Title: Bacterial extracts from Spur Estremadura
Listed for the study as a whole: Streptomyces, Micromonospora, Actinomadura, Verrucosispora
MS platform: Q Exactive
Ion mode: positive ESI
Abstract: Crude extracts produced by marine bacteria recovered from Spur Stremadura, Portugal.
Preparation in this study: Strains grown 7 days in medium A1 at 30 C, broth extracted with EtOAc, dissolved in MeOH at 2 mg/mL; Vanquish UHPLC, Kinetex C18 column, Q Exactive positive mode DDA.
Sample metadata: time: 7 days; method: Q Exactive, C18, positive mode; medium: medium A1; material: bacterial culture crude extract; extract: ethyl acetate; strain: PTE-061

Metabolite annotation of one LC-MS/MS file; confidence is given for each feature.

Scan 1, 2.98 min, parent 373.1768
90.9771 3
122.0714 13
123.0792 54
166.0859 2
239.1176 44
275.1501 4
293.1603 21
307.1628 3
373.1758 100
No confident match or formula.

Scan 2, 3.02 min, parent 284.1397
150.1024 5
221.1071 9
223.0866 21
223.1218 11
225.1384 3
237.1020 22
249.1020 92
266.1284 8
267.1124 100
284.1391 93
C16H18N3O2+; most likely C16H17N3O2 as [M+H]+. No structure assigned.
Peak assignments: 284.1391: C16H18N3O2+ (precursor); 267.1124: C16H15N2O2+; 266.1284: C16H16N3O+; 249.1020: C16H13N2O+; 237.1020: C15H13N2O+; 223.0866: C14H11N2O+; 221.1071: C15H13N2+; 150.1024: C8H12N3+

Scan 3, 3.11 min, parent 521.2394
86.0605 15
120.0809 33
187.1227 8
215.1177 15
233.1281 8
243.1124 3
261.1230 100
Ion formula C28H33N4O6+; adduct and structure open. Class: Carboxylic acids and derivatives.
Peak assignments: 261.1230: C14H17N2O3+; 233.1281: C13H17N2O2+; 215.1177: C13H15N2O+; 187.1227: C12H15N2+; 120.0809: C8H10N+; 86.0605: C4H8NO+

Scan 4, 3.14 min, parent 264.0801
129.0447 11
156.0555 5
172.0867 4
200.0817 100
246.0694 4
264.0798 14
C12H14N3O2S+; most likely C12H13N3O2S as [M+H]+. No structure assigned.
Peak assignments: 264.0798: C12H14N3O2S+ (precursor); 246.0694: C12H12N3OS+; 200.0817: C11H10N3O+; 172.0867: C10H10N3+; 156.0555: C9H6N3+; 129.0447: C8H5N2+
Candidates for C12H13N3O2S [M+H]+, with the chance of each: CSc1ncc2cc(C3CCOC3)[n+]([O-])cc2n1: 0.14; CS(=O)CCC1Nc2cccc(C#N)c2NC1=O: 0.07; not listed: 0.79

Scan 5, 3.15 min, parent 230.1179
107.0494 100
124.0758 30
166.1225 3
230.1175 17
Ion formula C14H16NO2+; adduct and structure open.
Peak assignments: 230.1175: C14H16NO2+ (precursor); 124.0758: C7H10NO+; 107.0494: C7H7O+
